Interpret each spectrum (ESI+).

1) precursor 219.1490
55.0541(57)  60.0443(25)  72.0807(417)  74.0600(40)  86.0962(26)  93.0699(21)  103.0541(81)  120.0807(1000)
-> Ion formula C13H19N2O+; adduct and structure open. Estimated probability 1.00. RT 212 s. Collision energy 50.

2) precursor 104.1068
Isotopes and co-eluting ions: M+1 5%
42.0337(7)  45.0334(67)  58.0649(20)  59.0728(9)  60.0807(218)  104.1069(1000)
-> Peaks explained: 60.0807 C3H10N+, 45.0334 C2H5O+. Ion formula C5H14NO+; adduct and structure open. Estimated probability 1.00. RT 213 s. Collision energy 50.

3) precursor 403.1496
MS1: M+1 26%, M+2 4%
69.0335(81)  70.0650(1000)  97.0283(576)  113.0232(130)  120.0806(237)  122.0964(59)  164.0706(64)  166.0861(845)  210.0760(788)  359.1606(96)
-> Best ion formula, uncertain: C20H23N2O7+. Estimated probability 0.74. RT 213 s. Collision energy 50.

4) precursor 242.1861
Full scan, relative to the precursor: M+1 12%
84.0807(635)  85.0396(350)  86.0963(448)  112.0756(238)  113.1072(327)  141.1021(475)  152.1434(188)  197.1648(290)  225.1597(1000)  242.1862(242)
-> Ion formula C12H24N3O2+; adduct and structure open. Estimated probability 0.98. RT 213 s. Collision energy 50.

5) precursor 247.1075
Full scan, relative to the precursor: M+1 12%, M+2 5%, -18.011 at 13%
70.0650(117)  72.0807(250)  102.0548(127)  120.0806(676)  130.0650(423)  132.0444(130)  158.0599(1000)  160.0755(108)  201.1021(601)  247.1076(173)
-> Likely formula C13H14N2O3 ([M+H]+, ion C13H15N2O3+). Estimated probability 0.73. RT 213 s. Collision energy 50.
Possible structures for C13H14N2O3 [M+H]+ (probability): 15% CC1NC(C(=O)O)CC12C(=O)Nc1ccccc12 (in silico); 85% other

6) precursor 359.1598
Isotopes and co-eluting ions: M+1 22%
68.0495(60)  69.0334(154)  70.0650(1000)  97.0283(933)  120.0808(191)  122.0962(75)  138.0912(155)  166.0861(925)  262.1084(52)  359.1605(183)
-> Ion formula C19H23N2O5+; adduct and structure open. Estimated probability 0.96. RT 213 s. Collision energy 50.

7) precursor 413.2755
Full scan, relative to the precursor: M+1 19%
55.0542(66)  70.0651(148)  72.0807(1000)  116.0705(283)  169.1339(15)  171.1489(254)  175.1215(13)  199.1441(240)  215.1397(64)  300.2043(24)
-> Fragment formulas: 199.1441 C10H19N2O2+, 171.1489 C9H19N2O+, 116.0705 C5H10NO2+, 72.0807 C4H10N+, 70.0651 C4H8N+, 55.0542 C4H7+. Likely formula C20H36N4O5 ([M+H]+, ion C20H37N4O5+). Estimated probability 1.00. RT 213 s. Collision energy 50.
Possible structures for C20H36N4O5 [M+H]+ (probability): 21% CC(C)C(N)C(=O)NC(C(=O)NC(C(=O)N1CCCC1C(=O)O)C(C)C)C(C)C (in silico); 79% other

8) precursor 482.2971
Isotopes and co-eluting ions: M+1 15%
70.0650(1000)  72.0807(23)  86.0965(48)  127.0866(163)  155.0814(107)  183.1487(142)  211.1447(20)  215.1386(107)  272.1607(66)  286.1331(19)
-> Fragments: 183.1487 C10H19N2O+, 127.0866 C6H11N2O+, 70.0650 C4H8N+. Likely formula C23H39N5O6 ([M+H]+, ion C23H40N5O6+). Estimated probability 0.99. RT 213 s. Collision energy 50.
Possible structures for C23H39N5O6 [M+H]+ (probability): 10% CC(C)CC(NC(=O)C1CCCN1)C(=O)NCC(=O)N1CCCC1C(=O)NC(C(=O)O)C(C)C (in silico); 6% CCC(C)C(NC(=O)C1CCCN1)C(=O)NCC(=O)N1CCCC1C(=O)NC(C(=O)O)C(C)C (in silico); 84% other

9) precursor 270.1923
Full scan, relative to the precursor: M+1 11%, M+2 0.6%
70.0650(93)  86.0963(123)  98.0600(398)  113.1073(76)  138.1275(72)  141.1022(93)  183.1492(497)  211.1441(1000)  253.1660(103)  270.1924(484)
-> Likely formula C12H23N5O2 ([M+H]+, ion C12H24N5O2+). Estimated probability 1.00. RT 214 s. Collision energy 50.
Possible structures for C12H23N5O2 [M+H]+ (probability): 44% cyclo(L-Leu-Arg), CC(C)CC1NC(=O)C(CCCNC(=N)N)NC1=O; 7% CCC(C)C1NC(=O)C(CCCNC(=N)N)NC1=O (in silico); 49% other

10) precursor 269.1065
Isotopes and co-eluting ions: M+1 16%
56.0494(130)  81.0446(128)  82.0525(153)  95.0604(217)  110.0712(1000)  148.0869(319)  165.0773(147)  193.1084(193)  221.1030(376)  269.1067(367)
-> Fragment formulas: 221.1030 C10H13N4O2+, 193.1084 C9H13N4O+, 165.0773 C7H9N4O+, 148.0869 C8H10N3+, 110.0712 C5H8N3+, 95.0604 C5H7N2+. Likely formula C11H16N4O2S ([M+H]+, ion C11H17N4O2S+). Estimated probability 0.97. RT 214 s. Collision energy 50.
Possible structures for C11H16N4O2S [M+H]+ (probability): 17% CSCCC1NC(=O)C(Cc2cnc[nH]2)NC1=O (in silico); 83% other

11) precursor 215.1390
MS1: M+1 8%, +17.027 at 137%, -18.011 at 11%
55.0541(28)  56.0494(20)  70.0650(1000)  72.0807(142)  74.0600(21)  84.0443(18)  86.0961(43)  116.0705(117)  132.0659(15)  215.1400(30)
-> [M+H]+ of H-Pro-Val-OH (C10H18N2O3); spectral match. CC(C)C(NC(=O)C1CCCN1)C(=O)O A positional isomer or stereoisomer could give the same spectrum. RT 214 s. Collision energy 50.

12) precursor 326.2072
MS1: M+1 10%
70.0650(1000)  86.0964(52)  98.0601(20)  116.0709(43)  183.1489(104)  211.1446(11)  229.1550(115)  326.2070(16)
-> Likely formula C16H27N3O4 ([M+H]+, ion C16H28N3O4+). Estimated probability 0.99. RT 214 s. Collision energy 50.
Possible structures for C16H27N3O4 [M+H]+ (probability): 16% Pro-Ile-Pro, CCC(C)C(NC(=O)C1CCCN1)C(=O)N1CCCC1C(=O)O; 8% Ile-Pro-Pro, CCC(C)C(N)C(=O)N1CCCC1C(=O)N1CCCC1C(=O)O; 7% Pro-Leu-Pro, CC(C)CC(NC(=O)C1CCCN1)C(=O)N1CCCC1C(=O)O; 69% other

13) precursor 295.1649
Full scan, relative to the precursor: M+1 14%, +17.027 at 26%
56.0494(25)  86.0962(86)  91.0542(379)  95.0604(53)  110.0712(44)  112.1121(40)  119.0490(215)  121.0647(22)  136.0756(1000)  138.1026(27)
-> Diagnostic: 136.0756 tyrosine immonium, 91.0542 benzyl/tropylium. Tentative: H-Tyr-Ile-OH (C15H22N2O4, [M+H]+), CCC(C)C(NC(=O)C(N)Cc1ccc(O)cc1)C(=O)O, or a close isomer. Alternative with the same formula: H-Tyr-Leu-OH (CC(C)CC(NC(=O)C(N)Cc1ccc(O)cc1)C(=O)O). RT 214 s. Collision energy 50.

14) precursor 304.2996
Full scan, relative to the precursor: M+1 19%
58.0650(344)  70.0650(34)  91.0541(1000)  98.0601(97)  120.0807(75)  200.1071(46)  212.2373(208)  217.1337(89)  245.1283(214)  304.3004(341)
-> [M]+ of C21H38N: Benzododecinium, CCCCCCCCCCCC[N+](C)(C)Cc1ccccc1, or an isomer much like it. Estimated probability 0.98. RT 214 s. Collision energy 50.
Possible structures for C21H38N [M]+ (probability): 98% Benzododecinium, CCCCCCCCCCCC[N+](C)(C)Cc1ccccc1; 2% other

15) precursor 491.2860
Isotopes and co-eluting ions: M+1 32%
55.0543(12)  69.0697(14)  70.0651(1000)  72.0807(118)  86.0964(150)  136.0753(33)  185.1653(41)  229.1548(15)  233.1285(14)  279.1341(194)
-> Peaks explained: 279.1341 C14H19N2O4+, 86.0964 C5H12N+, 72.0807 C4H10N+, 70.0651 C4H8N+. Likely formula C25H38N4O6 ([M+H]+, ion C25H39N4O6+). Estimated probability 1.00. RT 215 s. Collision energy 50.
Possible structures for C25H38N4O6 [M+H]+ (probability): 7% CC(C)CC(NC(=O)C(N)C(C)C)C(=O)N1CCCC1C(=O)NC(Cc1ccc(O)cc1)C(=O)O (in silico); 5% CCC(C)C(NC(=O)C(N)C(C)C)C(=O)N1CCCC1C(=O)NC(Cc1ccc(O)cc1)C(=O)O (in silico); 88% other

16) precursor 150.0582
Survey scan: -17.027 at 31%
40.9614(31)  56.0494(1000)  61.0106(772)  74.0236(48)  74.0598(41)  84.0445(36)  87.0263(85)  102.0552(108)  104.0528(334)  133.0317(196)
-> C5H11NO2S, seen as [M+H]+. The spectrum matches Methionine, CSCCC(N)C(=O)O (MSI level 2). RT 215 s. Collision energy 50.

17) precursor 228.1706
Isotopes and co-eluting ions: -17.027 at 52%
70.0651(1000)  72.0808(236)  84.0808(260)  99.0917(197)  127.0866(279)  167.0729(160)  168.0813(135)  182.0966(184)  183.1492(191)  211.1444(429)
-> Ion formula C11H22N3O2+; adduct and structure open. Estimated probability 0.99. RT 215 s. Collision energy 50.
Possible structures for C11H21N3O2 [M+H]+ (probability): 7% CC(C)CC1NC(=O)C(CCCN)NC1=O (in silico); 4% 3-(4-aminobutyl)-6-propan-2-ylpiperazine-2,5-dione, CC(C)C1NC(=O)C(CCCCN)NC1=O (in silico); 89% other

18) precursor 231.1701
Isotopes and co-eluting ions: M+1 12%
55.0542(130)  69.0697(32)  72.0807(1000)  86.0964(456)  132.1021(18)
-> Assigned ions: 86.0964 C5H12N+, 72.0807 C4H10N+, 55.0542 C4H7+. Likely formula C11H22N2O3 ([M+H]+, ion C11H23N2O3+). Estimated probability 1.00. RT 216 s. Collision energy 50.
Possible structures for C11H22N2O3 [M+H]+ (probability): 8% Valylleucine, CC(C)CC(NC(=O)C(N)C(C)C)C(=O)O; 5% ValylIsoleucine, CCC(C)C(NC(=O)C(N)C(C)C)C(=O)O; 87% other

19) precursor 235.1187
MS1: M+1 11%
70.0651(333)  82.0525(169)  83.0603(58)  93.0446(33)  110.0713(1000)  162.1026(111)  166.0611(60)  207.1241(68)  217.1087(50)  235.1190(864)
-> Marker ions: 110.0713 histidine immonium, 70.0651 pyrrolinium (proline/pyrrolidine immonium). [M+H]+, C11H14N4O2, O=C1NC(Cc2cnc[nH]2)C(=O)N2CCCC12, Cyclo(his-pro) [level 2]. RT 216 s. Collision energy 50.

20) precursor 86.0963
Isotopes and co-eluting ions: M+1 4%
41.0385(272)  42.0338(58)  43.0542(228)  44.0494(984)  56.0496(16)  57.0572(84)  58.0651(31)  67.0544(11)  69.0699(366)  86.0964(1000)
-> Ion formula C5H12N+; adduct and structure open. Possibly formed in the source. Estimated probability 1.00. RT 216 s. Collision energy 50.

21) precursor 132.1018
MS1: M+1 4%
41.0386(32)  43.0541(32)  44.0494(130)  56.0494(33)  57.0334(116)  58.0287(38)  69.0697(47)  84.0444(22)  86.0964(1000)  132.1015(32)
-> Main product ions: 86.0964 C5H12N+, 69.0697 C5H9+, 44.0494 C2H6N+. Level 3: C6H13NO2 | [M+H]+ | Leucine or isomer | CC(C)CC(N)C(=O)O The isomer Norleucine (CCCCC(N)C(=O)O) fits about as well. RT 216 s. Collision energy 50.

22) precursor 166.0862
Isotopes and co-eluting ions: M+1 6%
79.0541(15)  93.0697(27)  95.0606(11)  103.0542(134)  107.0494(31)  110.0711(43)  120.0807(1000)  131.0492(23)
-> Putatively Phenylalanine (C9H11NO2, [M+H]+): NC(Cc1ccccc1)C(=O)O. RT 216 s. Collision energy 50.

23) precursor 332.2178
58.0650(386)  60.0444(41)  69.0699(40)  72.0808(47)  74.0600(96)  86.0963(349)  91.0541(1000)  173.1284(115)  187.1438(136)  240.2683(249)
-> Likely formula C15H29N3O5 ([M+H]+, ion C15H30N3O5+). Estimated probability 0.97. RT 216 s. Collision energy 50.
Possible structures for C15H29N3O5 [M+H]+ (probability): 50% Ile-Thr-Val, CCC(C)C(N)C(=O)NC(C(=O)NC(C(=O)O)C(C)C)C(C)O; 8% Leu-Thr-Val, CC(C)CC(N)C(=O)NC(C(=O)NC(C(=O)O)C(C)C)C(C)O; 42% other

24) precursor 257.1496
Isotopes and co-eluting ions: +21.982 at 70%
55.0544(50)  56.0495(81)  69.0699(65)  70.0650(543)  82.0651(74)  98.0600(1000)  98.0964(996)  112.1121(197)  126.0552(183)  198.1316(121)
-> Ion formula C12H21N2O4+; adduct and structure open. Class: Carboxylic acids and derivatives. Estimated probability 0.90. RT 216 s. Collision energy 50.
Possible structures for C12H20N2O4 [M+H]+ (probability): 6% CCC(C)C(NC(=O)C1CCCN1C=O)C(=O)O (in silico); 4% CC(C)CC(NC(=O)C1CCCN1C=O)C(=O)O (in silico); 90% other

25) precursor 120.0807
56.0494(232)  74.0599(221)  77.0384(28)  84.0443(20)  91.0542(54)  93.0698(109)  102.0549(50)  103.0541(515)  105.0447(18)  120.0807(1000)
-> Peaks explained: 103.0541 C8H7+, 93.0698 C7H9+, 91.0542 C7H7+, 56.0494 C3H6N+. Ion formula C8H10N+; adduct and structure open. Possibly formed in the source. Estimated probability 1.00. RT 216 s. Collision energy 50.

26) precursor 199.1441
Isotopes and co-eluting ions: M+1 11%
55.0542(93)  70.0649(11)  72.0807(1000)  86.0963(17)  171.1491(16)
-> Ion formula C10H19N2O2+; adduct and structure open. Estimated probability 1.00. RT 217 s. Collision energy 50.

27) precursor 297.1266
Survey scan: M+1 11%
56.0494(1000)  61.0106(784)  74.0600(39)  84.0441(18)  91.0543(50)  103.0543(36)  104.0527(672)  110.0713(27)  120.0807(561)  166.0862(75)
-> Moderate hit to H-Met-Phe-OH, CSCCC(N)C(=O)NC(Cc1ccccc1)C(=O)O; C14H20N2O3S as [M+H]+. The formula is firmer than the structure. RT 217 s. Collision energy 50.

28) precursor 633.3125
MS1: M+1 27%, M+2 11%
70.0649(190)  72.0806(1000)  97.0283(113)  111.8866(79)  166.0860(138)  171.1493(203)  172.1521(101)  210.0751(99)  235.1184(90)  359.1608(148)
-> Ion C33H42FN8O2S+; neutral C33H41FN8O2S, RDBE 17; structure open. RT 217 s. Collision energy 50.

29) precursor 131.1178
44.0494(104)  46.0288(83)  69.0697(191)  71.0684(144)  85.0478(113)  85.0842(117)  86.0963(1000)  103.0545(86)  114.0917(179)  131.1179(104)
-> Likely formula C6H14N2O ([M+H]+, ion C6H15N2O+). Estimated probability 0.96. RT 217 s. Collision energy 50.
Possible structures for C6H14N2O [M+H]+ (probability): 45% N-(5-aminopentyl)formamide, NCCCCCNC=O; 55% other

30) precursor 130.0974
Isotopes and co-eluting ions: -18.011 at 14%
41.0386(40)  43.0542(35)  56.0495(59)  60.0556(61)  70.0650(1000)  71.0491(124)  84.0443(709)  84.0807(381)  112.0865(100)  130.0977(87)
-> Likely formula C5H11N3O ([M+H]+, ion C5H12N3O+). Estimated probability 0.80. RT 217 s. Collision energy 50.
Possible structures for C5H11N3O [M+H]+ (probability): 28% 4-guanidinobutanal, N=C(N)NCCCC=O; 15% 2-hydroxypyrrolidine-1-carboximidamide, N=C(N)N1CCCC1O; 57% other

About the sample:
Organism or sample type: Escherichia coli
Mass spectrometer: Thermo Orbitrap Exploris 240
Time: 0 h
Material: culture supernatant
Dose: 4x MIC
Strain: clinical isolate
Data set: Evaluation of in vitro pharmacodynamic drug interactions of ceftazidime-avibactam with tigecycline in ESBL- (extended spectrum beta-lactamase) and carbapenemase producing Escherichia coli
